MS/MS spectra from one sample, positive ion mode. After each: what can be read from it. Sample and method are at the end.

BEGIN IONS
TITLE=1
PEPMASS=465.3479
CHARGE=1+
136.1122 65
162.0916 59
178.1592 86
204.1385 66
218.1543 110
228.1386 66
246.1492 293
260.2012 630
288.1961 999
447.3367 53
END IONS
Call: Ion C30H45N2O2+, likely [M+H]+ of C30H44N2O2; structure open. Class: Benzene and substituted derivatives. Estimated probability 1.00. It comes off at 10.5 min.
Structure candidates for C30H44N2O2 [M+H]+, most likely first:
- CC(C)c1cccc(C(C)C)c1NC(=O)CCCCC(=O)Nc1c(C(C)C)cccc1C(C)C (in silico): 0.10
- none of these: 0.90
Peak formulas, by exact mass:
- 136.1122 C9H14N+
- 162.0916 C10H12NO+
- 178.1592 C12H20N+
- 204.1385 C13H18NO+
- 218.1543 C14H20NO+
- 228.1386 C15H18NO+
- 246.1492 C15H20NO2+
- 260.2012 C17H26NO+
- 288.1961 C18H26NO2+ (loss of C12H19N)
- 447.3367 C30H43N2O+ (loss of H2O)

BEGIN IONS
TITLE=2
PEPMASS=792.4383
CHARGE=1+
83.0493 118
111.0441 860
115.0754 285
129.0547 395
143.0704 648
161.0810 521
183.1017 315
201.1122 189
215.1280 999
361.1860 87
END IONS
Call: Ion C38H66NO16+, likely [M+NH4]+ of C38H62O16; structure open. Class: Carboxylic acids and derivatives. Estimated probability 0.97. It comes off at 10.5 min.
Peak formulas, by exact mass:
- 83.0493 C5H7O+
- 111.0441 C6H7O2+
- 115.0754 C6H11O2+
- 143.0704 C7H11O3+
- 161.0810 C7H13O4+
- 183.1017 C10H15O3+
- 201.1122 C10H17O4+
- 215.1280 C11H19O4+
- 361.1860 C17H29O8+

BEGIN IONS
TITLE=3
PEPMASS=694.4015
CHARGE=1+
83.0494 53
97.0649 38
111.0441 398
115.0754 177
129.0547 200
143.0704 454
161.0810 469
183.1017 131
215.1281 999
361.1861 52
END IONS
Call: Ion C33H60NO14+, likely [M+NH4]+ of C33H56O14; structure open. Class: Carboxylic acids and derivatives. Estimated probability 0.97. It comes off at 10.4 min.
Peak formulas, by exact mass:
- 83.0494 C5H7O+
- 111.0441 C6H7O2+
- 115.0754 C6H11O2+
- 143.0704 C7H11O3+
- 161.0810 C7H13O4+
- 183.1017 C10H15O3+
- 215.1281 C11H19O4+
- 361.1861 C17H29O8+

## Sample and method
Source given for the study: environmental samples
Instrument: Q Exactive
Study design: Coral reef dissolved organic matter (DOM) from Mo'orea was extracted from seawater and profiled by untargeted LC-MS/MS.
Setting: coral reef, Mo'orea
Method: Q Exactive LC-MS/MS, PPL extract
Material: seawater DOM (PPL extract)
Project: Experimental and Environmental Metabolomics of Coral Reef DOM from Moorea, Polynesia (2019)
